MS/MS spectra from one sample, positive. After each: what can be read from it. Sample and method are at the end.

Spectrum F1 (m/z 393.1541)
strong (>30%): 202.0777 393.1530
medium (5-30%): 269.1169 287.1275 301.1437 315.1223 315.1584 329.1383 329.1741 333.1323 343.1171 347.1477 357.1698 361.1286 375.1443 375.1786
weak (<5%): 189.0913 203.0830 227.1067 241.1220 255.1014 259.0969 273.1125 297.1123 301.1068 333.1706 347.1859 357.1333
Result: C20H25O8+; most likely C20H24O8 as [M+H]+. No structure assigned. RT 6.0 min.

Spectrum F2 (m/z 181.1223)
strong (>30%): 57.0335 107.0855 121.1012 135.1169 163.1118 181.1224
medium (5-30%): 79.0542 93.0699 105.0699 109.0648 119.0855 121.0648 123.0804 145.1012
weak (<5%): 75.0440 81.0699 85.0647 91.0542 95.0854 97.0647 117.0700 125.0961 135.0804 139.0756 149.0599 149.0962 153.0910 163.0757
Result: Composition C11H17O2+; not identified further. Possibly formed in the source. RT 5.8 min.

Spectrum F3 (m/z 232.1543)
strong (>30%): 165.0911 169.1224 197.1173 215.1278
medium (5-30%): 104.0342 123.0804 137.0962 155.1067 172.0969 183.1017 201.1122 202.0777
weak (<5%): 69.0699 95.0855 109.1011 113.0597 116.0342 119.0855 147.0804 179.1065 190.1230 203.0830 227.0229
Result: Composition C11H22NO4+; not identified further. RT 6.1 min.

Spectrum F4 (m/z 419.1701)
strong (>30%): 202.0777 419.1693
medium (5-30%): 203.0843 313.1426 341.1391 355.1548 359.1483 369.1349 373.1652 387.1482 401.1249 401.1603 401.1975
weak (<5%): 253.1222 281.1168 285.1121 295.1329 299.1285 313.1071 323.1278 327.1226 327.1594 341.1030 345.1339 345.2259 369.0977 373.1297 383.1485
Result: Composition C22H27O8+; not identified further. RT 5.7 min.

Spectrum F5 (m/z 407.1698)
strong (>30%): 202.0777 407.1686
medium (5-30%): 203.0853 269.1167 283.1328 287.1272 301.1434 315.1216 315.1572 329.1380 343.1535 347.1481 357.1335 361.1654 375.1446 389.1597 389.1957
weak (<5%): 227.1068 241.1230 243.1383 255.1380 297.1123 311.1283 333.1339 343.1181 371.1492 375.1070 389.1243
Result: C21H27O8+; most likely C21H26O8 as [M+H]+. No structure assigned. RT 6.1 min.

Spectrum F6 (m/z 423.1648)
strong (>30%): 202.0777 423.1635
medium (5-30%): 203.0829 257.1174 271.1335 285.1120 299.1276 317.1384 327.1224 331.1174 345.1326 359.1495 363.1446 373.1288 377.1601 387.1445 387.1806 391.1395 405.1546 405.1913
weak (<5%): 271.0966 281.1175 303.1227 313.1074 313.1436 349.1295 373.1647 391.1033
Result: C21H27O9+; most likely C21H26O9 as [M+H]+. No structure assigned. RT 5.7 min.

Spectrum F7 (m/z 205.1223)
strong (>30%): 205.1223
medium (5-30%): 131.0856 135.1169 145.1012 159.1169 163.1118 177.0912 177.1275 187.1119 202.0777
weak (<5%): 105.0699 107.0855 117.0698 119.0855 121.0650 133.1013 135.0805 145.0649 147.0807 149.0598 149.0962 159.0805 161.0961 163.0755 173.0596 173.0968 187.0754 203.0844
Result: Composition C13H17O2+; not identified further. RT 5.9 min.

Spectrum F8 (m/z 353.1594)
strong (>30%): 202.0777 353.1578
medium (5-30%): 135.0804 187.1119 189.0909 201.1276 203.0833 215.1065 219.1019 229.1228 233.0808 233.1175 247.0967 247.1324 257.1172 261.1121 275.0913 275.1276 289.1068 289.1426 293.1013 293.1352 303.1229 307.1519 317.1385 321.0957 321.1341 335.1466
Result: C18H25O7+; most likely C18H24O7 as [M+H]+. No structure assigned. RT 5.9 min.

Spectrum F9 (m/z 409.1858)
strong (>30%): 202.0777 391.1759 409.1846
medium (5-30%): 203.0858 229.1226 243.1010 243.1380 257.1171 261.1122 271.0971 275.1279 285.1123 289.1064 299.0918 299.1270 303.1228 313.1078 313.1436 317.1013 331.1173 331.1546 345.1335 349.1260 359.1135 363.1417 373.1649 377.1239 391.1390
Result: C21H29O8+; most likely C21H28O8 as [M+H]+. No structure assigned. RT 5.7 min.

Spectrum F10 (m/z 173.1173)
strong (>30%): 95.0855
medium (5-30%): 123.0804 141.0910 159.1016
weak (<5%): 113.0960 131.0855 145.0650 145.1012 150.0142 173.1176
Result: C9H17O3+; most likely C9H16O3 as [M+H]+. No structure assigned. RT 6.0 min.

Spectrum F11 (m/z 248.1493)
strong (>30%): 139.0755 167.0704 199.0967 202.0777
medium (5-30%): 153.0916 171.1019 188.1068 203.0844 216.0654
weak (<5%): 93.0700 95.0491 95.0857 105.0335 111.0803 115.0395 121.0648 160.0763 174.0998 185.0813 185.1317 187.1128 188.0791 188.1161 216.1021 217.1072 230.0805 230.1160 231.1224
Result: C11H22NO5+; most likely C11H18O5 as [M+NH4]+. No structure assigned. RT 5.8 min.

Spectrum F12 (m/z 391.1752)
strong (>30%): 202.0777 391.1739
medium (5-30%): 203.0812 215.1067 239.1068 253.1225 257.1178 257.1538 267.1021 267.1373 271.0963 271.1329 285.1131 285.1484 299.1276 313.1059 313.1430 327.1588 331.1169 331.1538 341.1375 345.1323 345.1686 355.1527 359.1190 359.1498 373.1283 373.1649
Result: Composition C21H27O7+; not identified further. RT 5.9 min.

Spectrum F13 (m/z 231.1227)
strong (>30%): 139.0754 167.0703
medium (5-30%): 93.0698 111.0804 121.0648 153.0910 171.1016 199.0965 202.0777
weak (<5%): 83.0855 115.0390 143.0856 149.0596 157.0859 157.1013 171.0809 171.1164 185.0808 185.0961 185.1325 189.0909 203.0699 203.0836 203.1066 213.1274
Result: C11H19O5+; most likely C11H18O5 as [M+H]+. No structure assigned. RT 5.8 min.
Structure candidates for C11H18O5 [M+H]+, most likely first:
  dimethyl 4-oxononanedioate, COC(=O)CCCCC(=O)CCC(=O)OC 18%
  none of these 82%

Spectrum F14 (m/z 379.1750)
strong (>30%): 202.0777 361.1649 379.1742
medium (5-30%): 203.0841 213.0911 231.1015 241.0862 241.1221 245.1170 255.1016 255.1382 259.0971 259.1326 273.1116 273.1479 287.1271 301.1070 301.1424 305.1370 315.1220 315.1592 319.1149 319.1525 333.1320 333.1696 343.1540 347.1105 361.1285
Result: C20H27O7+; most likely C20H26O7 as [M+H]+. No structure assigned. RT 5.7 min.

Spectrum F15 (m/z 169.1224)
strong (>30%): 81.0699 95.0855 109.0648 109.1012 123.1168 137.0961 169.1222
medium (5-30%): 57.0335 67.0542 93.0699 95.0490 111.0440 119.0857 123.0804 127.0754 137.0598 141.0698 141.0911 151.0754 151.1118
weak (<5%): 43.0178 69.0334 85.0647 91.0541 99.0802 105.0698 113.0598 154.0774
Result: Composition C10H17O2+; not identified further. RT 6.1 min.

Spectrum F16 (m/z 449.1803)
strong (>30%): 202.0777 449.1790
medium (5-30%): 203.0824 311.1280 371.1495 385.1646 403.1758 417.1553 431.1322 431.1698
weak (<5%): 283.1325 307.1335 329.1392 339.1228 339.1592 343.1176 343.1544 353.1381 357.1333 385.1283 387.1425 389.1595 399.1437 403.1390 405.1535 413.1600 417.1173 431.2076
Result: Composition C23H29O9+; not identified further. RT 5.9 min.

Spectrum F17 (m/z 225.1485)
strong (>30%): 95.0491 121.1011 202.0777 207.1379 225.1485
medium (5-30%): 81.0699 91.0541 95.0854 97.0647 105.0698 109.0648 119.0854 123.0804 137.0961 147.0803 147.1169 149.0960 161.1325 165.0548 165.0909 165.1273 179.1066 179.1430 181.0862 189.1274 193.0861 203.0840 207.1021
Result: Composition C13H21O3+; not identified further. RT 6.1 min.

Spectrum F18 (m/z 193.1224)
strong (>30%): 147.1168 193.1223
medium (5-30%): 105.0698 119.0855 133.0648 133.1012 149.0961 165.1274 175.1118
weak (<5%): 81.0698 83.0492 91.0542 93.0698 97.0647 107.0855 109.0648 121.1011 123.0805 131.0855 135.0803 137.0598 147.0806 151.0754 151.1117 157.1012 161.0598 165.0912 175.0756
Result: Composition C12H17O2+; not identified further. RT 6.0 min.

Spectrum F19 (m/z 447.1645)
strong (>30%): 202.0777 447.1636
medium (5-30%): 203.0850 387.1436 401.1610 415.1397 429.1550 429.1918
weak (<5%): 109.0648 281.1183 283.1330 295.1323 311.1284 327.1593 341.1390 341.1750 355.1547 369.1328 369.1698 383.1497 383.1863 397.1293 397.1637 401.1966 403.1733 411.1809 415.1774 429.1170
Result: Tentative composition C23H27O9+. RT 5.8 min.

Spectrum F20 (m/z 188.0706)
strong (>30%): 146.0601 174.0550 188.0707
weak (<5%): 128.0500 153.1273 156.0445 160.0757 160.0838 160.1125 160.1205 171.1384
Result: Composition C11H10NO2+; not identified further. RT 6.0 min.

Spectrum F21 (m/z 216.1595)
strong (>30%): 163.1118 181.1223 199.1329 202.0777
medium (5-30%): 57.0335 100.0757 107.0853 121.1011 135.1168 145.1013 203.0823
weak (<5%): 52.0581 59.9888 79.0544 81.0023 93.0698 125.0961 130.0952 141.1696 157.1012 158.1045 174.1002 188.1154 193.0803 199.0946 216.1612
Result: Composition C11H22NO3+; not identified further. RT 5.8 min.

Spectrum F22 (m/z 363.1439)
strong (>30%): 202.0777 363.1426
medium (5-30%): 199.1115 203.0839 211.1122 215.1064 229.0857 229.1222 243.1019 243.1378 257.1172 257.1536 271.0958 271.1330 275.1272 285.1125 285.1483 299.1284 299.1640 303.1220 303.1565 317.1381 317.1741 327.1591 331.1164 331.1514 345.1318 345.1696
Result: Composition C19H23O7+; not identified further. RT 5.9 min.

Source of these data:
Listed for the study as a whole: Synechococcus, environmental samples
Instrument: Orbitrap Exploris 480
Study design: An interlaboratory ring trial of LC-MS/MS on dissolved organic matter (DOM) from seawater mixed with a Synechococcus algal extract at defined proportions. The design compares sample mixes of marine DOM and algal extract, with blanks and QC mixes, to test reproducibility across laboratories.
Material: marine DOM extract only
Method: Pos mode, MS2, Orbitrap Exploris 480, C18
Title: DOM Interlab Ring Trial LCMS - Lab 26
